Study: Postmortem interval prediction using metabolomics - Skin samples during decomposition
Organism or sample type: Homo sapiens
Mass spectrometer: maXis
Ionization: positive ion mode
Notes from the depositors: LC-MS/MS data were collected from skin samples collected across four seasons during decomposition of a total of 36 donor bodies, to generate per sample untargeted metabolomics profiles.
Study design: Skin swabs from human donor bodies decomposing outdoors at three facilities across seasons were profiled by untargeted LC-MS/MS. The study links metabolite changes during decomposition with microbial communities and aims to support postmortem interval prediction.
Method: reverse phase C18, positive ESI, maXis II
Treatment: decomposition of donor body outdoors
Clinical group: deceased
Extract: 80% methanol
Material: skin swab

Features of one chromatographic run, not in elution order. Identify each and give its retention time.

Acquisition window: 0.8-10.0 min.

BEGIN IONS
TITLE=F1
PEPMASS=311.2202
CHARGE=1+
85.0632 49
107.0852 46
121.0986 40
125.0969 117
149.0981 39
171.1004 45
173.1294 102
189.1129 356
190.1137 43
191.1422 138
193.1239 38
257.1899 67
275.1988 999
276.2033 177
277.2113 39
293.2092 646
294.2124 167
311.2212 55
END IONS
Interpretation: Ion formula C18H31O4+; adduct and structure open. tR 4.9 min.
Peaks:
- m/z 311.2212 C18H31O4+ (precursor)
- m/z 293.2092 C18H29O3+
- m/z 275.1988 C18H27O2+
- m/z 257.1899 C18H25O+
- m/z 191.1422 C13H19O+
- m/z 189.1129 C9H17O4+
- m/z 171.1004 C9H15O3+
- m/z 125.0969 C8H13O+
- m/z 107.0852 C8H11+
- m/z 85.0632 C5H9O+

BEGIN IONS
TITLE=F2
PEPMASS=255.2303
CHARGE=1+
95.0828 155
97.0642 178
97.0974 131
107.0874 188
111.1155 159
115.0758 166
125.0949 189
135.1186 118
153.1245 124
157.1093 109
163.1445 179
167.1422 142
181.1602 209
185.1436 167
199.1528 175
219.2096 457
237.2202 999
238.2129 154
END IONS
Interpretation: Ion formula C16H31O2+; adduct and structure open. tR 7.2 min.
Peaks:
- m/z 237.2202 C16H29O+
- m/z 219.2096 C16H27+
- m/z 181.1602 C12H21O+
- m/z 167.1422 C11H19O+
- m/z 135.1186 C10H15+
- m/z 125.0949 C8H13O+
- m/z 115.0758 C6H11O2+
- m/z 111.1155 C8H15+
- m/z 107.0874 C8H11+
- m/z 97.0642 C6H9O+
Chance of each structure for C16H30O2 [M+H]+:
- 5-hexadecanolide, CCCCCCCCCCCC1CCCC(=O)O1, p=0.13
- something else, p=0.87

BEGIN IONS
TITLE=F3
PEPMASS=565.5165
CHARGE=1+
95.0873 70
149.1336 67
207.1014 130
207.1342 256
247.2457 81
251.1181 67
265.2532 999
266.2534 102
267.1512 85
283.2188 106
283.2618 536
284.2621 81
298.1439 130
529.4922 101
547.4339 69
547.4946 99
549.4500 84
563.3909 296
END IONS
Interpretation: Ion formula C36H69O4+; adduct and structure open. Class: Fatty Acyls. tR 7.8 min.
Peaks:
- m/z 283.2618 C18H35O2+
- m/z 265.2532 C18H33O+
- m/z 149.1336 C11H17+
- m/z 95.0873 C7H11+

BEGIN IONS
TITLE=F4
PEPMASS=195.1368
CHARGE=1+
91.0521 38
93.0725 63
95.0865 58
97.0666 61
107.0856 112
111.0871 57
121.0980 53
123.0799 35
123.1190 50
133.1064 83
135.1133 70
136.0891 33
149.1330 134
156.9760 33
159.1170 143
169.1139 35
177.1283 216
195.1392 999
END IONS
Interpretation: Ion formula C12H19O2+; adduct and structure open. tR 6.0 min.
Peaks:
- m/z 195.1392 C12H19O2+ (precursor)
- m/z 177.1283 C12H17O+
- m/z 159.1170 C12H15+
- m/z 149.1330 C11H17+
- m/z 123.0799 C8H11O+
- m/z 107.0856 C8H11+
- m/z 97.0666 C6H9O+
- m/z 95.0865 C7H11+
Chance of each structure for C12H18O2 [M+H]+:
- 3-methyl-3a-propyl-3,4,5,7a-tetrahydro-1-benzofuran-2-one, CCCC12CCC=CC1OC(=O)C2C, p=0.07
- 5,9-dimethyl-1-oxaspiro[5.5]undec-9-en-2-one, CC1=CCC2(CC1)OC(=O)CCC2C, p=0.07
- CCC=CCC1CCC2OC(=O)CC12, p=0.05
- something else, p=0.81

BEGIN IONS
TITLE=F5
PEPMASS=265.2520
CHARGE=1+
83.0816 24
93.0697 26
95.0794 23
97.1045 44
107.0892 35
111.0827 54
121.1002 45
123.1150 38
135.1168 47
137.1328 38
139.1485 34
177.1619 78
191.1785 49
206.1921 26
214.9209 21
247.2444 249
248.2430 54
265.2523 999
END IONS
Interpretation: Ion formula C18H33O+; adduct and structure open. tR 7.7 min.
Peaks:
- m/z 265.2523 C18H33O+ (precursor)
- m/z 247.2444 C18H31+
- m/z 191.1785 C14H23+
- m/z 177.1619 C13H21+
- m/z 139.1485 C10H19+
- m/z 137.1328 C10H17+
- m/z 135.1168 C10H15+
- m/z 121.1002 C9H13+
- m/z 93.0697 C7H9+

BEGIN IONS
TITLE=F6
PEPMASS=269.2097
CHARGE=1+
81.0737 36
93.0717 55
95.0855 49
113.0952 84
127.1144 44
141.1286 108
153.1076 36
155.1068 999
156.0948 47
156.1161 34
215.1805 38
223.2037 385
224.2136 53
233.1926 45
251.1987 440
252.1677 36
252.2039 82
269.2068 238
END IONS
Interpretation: Ion formula C16H29O3+; adduct and structure open. tR 5.7 min.
Peaks:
- m/z 251.1987 C16H27O2+
- m/z 233.1926 C16H25O+
- m/z 223.2037 C15H27O+
- m/z 155.1068 C9H15O2+
- m/z 141.1286 C9H17O+
- m/z 113.0952 C7H13O+
- m/z 95.0855 C7H11+
- m/z 93.0717 C7H9+

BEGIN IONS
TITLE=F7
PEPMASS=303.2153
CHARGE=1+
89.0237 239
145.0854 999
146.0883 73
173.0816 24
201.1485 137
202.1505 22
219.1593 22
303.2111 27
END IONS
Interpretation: Likely formula C16H30O5 ([M+H]+, ion C16H31O5+). Class: Fatty Acyls. tR 6.7 min.
Peaks:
- m/z 201.1485 C11H21O3+
- m/z 145.0854 C7H13O3+
- m/z 89.0237 C3H5O3+
Chance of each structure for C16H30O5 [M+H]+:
- dibutyl 2-butoxybutanedioate, CCCCOC(=O)CC(OCCCC)C(=O)OCCCC, p=0.50
- bis(2-methylpropyl) 2-(2-methylpropoxy)butanedioate, CC(C)COC(=O)CC(OCC(C)C)C(=O)OCC(C)C, p=0.15
- something else, p=0.35

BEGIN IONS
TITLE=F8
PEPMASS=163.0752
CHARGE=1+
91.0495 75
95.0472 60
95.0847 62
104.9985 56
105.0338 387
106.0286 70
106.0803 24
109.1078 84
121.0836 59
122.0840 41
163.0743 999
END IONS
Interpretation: Likely formula C10H10O2 ([M+H]+, ion C10H11O2+). tR 5.8 min.
Peaks:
- m/z 163.0743 C10H11O2+ (precursor)
- m/z 105.0338 C7H5O+
Chance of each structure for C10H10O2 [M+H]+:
- Benzoylacetone, CC(=O)CC(=O)c1ccccc1, p=0.27
- Allyl benzoate, C=CCOC(=O)c1ccccc1, p=0.14
- 1-(7-methoxycyclohepta-1,3,4,6-tetraen-1-yl)ethanone, COC1=CC=C=CC=C1C(C)=O, p=0.12
- something else, p=0.47

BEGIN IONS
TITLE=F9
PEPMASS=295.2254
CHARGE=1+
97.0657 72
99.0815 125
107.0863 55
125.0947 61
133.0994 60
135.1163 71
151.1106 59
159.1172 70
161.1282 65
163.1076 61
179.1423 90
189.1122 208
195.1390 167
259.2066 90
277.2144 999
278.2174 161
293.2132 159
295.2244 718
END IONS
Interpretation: Ion formula C18H31O3+; adduct and structure open. tR 6.0 min.
Peaks:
- m/z 295.2244 C18H31O3+ (precursor)
- m/z 277.2144 C18H29O2+
- m/z 259.2066 C18H27O+
- m/z 195.1390 C12H19O2+
- m/z 179.1423 C12H19O+
- m/z 159.1172 C12H15+
- m/z 151.1106 C10H15O+
- m/z 135.1163 C10H15+
- m/z 125.0947 C8H13O+
- m/z 107.0863 C8H11+
- m/z 99.0815 C6H11O+
- m/z 97.0657 C6H9O+

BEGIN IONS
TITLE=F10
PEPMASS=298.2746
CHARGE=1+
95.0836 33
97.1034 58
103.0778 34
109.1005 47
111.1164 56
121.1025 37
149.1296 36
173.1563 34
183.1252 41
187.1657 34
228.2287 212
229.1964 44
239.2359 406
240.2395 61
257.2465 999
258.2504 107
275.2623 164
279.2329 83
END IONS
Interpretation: Ion formula C18H36NO2+; adduct and structure open. tR 7.6 min.
Peaks:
- m/z 257.2465 C16H33O2+
- m/z 239.2359 C16H31O+
- m/z 111.1164 C8H15+
- m/z 109.1005 C8H13+

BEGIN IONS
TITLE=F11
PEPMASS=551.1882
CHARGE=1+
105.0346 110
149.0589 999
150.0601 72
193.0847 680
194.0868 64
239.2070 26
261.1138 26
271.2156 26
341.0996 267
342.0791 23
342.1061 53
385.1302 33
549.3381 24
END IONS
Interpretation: Likely formula C30H30O10 ([M+H]+, ion C30H31O10+). Class: Benzene and substituted derivatives. tR 6.0 min.
Peaks:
- m/z 341.0996 C19H17O6+
- m/z 193.0847 C11H13O3+
- m/z 149.0589 C9H9O2+
- m/z 105.0346 C7H5O+
Chance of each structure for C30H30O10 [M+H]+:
- O=C(OCCOCCOC(=O)c1ccccc1C(=O)OCCOCCOC(=O)c1ccccc1)c1ccccc1 (in silico), p=0.22
- something else, p=0.78

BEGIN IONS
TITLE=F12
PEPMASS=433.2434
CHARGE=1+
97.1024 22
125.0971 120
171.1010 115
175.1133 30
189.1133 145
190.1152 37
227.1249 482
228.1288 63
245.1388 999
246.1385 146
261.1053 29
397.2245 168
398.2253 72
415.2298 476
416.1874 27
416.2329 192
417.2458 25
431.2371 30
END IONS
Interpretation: Best ion formula, uncertain: C21H37O9+. tR 4.3 min.
Peaks:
- m/z 415.2298 C21H35O8+
- m/z 397.2245 C21H33O7+
- m/z 245.1388 C12H21O5+
- m/z 189.1133 C9H17O4+
- m/z 171.1010 C9H15O3+
- m/z 125.0971 C8H13O+

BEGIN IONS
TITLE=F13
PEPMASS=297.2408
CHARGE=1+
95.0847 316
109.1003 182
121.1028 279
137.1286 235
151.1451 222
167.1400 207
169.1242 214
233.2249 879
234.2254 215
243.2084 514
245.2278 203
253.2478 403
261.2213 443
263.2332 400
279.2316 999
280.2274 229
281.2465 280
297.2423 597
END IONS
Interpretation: Ion formula C18H33O3+; adduct and structure open. tR 6.6 min.
Peaks:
- m/z 297.2423 C18H33O3+ (precursor)
- m/z 279.2316 C18H31O2+
- m/z 261.2213 C18H29O+
- m/z 243.2084 C18H27+
- m/z 233.2249 C17H29+
- m/z 169.1242 C10H17O2+
- m/z 121.1028 C9H13+
- m/z 109.1003 C8H13+
- m/z 95.0847 C7H11+

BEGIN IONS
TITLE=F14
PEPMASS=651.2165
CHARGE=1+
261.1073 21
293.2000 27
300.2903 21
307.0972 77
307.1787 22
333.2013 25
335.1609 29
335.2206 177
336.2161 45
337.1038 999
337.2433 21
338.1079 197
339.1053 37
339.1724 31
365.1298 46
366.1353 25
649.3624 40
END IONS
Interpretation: Ion formula C36H36NaO10+; adduct and structure open. tR 5.0 min.

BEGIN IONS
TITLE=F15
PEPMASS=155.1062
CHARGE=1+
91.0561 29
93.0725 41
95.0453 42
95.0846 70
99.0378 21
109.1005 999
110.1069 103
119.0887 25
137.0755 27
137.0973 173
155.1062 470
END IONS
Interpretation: Likely formula C9H14O2 ([M+H]+, ion C9H15O2+). tR 4.3 min.
Peaks:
- m/z 155.1062 C9H15O2+ (precursor)
- m/z 137.0973 C9H13O+
- m/z 109.1005 C8H13+
- m/z 95.0846 C7H11+
Chance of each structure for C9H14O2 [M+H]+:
- 2-nonen-4-olide, CCCCCC1C=CC(=O)O1, p=0.43
- 2-butan-2-yl-2,3-dihydropyran-6-one, CCC(C)C1CC=CC(=O)O1, p=0.05
- 2-butyl-3-methyl-2H-furan-5-one, CCCCC1OC(=O)C=C1C, p=0.03
- something else, p=0.49
